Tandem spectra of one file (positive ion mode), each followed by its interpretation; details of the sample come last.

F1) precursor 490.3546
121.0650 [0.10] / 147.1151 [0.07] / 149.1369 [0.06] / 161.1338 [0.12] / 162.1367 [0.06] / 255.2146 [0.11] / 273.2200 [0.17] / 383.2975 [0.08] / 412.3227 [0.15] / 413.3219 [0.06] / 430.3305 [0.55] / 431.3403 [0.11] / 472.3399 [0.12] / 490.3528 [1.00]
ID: Ion C29H48NO5+, likely [M+H]+ of C29H47NO5; structure open. Likely class: Steroids and steroid derivatives. Observed at 3.1 min.
Fragment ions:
- 121.0650: C8H9O+
- 273.2200: C19H29O+
- 412.3227: C27H42NO2+
- 430.3305: C27H44NO3+
- 431.3403: C27H45NO3+•
- 472.3399: C29H46NO4+
- 490.3528: C29H48NO5+ precursor
Candidates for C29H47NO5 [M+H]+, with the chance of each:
- CC(=O)OC1CC(CO)CNC12OC1CC3C4CCC5CC(O)CCC5(C)C4CCC3(C)C1C2C (in silico) (0.15)
- CC(=O)OC1CCC2(C)C(CCC3C2CCC2(C)C3CC3OC4(NCC(CO)CC4O)C(C)C32)C1 (in silico) (0.03)
- not listed (0.82)

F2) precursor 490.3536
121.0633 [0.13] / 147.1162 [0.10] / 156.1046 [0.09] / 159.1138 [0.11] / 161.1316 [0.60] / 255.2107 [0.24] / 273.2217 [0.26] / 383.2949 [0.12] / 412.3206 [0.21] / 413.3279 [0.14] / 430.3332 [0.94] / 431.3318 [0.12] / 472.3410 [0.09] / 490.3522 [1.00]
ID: Ion C29H48NO5+, likely [M+H]+ of C29H47NO5; structure open. Likely class: Steroids and steroid derivatives. Observed at 3.1 min.
Fragment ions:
- 147.1162: C11H15+
- 161.1316: C12H17+
- 255.2107: C19H27+
- 273.2217: C19H29O+
- 383.2949: C26H39O2+
- 412.3206: C27H42NO2+
- 430.3332: C27H44NO3+
- 472.3410: C29H46NO4+
- 490.3522: C29H48NO5+ precursor
Candidates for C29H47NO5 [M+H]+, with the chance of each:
- CC(=O)OC1CC(CO)CNC12OC1CC3C4CCC5CC(O)CCC5(C)C4CCC3(C)C1C2C (in silico) (0.15)
- CC(=O)OC1CCC2(C)C(CCC3C2CCC2(C)C3CC3OC4(NCC(CO)CC4O)C(C)C32)C1 (in silico) (0.03)
- not listed (0.82)

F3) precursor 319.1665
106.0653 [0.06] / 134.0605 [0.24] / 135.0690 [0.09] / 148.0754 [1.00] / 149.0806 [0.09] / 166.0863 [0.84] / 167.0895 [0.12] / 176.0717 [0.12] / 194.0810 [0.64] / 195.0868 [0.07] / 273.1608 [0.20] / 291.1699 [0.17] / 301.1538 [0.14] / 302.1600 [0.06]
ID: Ion C17H23N2O4+, likely [M+H]+ of C17H22N2O4; structure open. Observed at 2.8 min.
Fragment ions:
- 106.0653: C7H8N+
- 134.0605: C8H8NO+
- 148.0754: C9H10NO+
- 166.0863: C9H12NO2+
- 194.0810: C10H12NO3+
- 273.1608: C16H21N2O2+
- 291.1699: C16H23N2O3+
- 301.1538: C17H21N2O3+

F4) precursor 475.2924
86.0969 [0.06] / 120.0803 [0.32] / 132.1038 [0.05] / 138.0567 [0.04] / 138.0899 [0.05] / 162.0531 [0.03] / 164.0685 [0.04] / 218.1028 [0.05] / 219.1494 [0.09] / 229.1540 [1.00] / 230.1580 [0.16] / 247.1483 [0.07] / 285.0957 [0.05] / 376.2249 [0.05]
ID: Ion C25H39N4O5+, likely [M+H]+ of C25H38N4O5; structure open. Observed at 2.7 min.
Fragment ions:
- 86.0969: C5H12N+
- 120.0803: C8H10N+
- 218.1028: C9H16NO5+
- 219.1494: C13H19N2O+
- 229.1540: C11H21N2O3+
- 247.1483: C19H19+
Candidates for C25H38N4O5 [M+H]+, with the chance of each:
- CCC(C)C(NC(=O)C1CCCN1C(=O)C(Cc1ccccc1)NC(=O)C(N)C(C)C)C(=O)O (in silico) (0.12)
- CC(C)CC(NC(=O)C1CCCN1C(=O)C(Cc1ccccc1)NC(=O)C(N)C(C)C)C(=O)O (in silico) (0.05)
- not listed (0.83)

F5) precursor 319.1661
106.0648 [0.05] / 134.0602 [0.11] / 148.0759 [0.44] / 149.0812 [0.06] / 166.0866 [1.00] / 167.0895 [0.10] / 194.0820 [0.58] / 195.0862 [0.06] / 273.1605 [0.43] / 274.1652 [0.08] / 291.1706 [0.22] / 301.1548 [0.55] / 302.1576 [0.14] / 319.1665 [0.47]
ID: Ion C17H23N2O4+, likely [M+H]+ of C17H22N2O4; structure open. Observed at 2.8 min.
Fragment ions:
- 106.0648: C7H8N+
- 134.0602: C8H8NO+
- 148.0759: C9H10NO+
- 166.0866: C9H12NO2+
- 194.0820: C10H12NO3+
- 273.1605: C16H21N2O2+
- 291.1706: C16H23N2O3+
- 301.1548: C17H21N2O3+
- 319.1665: C17H23N2O4+ precursor

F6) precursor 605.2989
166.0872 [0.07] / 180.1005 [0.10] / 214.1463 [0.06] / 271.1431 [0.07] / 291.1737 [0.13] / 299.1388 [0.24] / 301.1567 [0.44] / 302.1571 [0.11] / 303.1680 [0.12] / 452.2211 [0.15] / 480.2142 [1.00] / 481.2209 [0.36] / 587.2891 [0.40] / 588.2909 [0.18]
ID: Ion C33H41N4O7+, likely [M+H]+ of C33H40N4O7; structure open. Likely class: Tetrapyrroles and derivatives. Observed at 3.2 min.
Fragment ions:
- 166.0872: C9H12NO2+
- 271.1431: C16H19N2O2+
- 291.1737: C21H23O+
- 299.1388: C17H19N2O3+
- 452.2211: C30H30NO3+
- 481.2209: C28H33O7+
- 587.2891: C33H39N4O6+

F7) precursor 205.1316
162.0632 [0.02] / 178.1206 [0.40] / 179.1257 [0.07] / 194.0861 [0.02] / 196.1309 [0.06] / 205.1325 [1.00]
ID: Ion formula C10H18N2NaO+; adduct and structure open. Observed at 2.8 min.
Fragment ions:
- 178.1206: C9H17NNaO+
- 205.1325: C10H18N2NaO+ precursor

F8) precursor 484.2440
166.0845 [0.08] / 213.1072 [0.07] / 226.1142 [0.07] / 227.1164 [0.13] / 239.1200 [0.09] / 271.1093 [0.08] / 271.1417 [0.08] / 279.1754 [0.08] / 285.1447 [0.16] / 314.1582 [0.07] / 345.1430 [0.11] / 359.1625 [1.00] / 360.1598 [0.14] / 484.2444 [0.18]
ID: Unknown. Observed at 3.1 min.
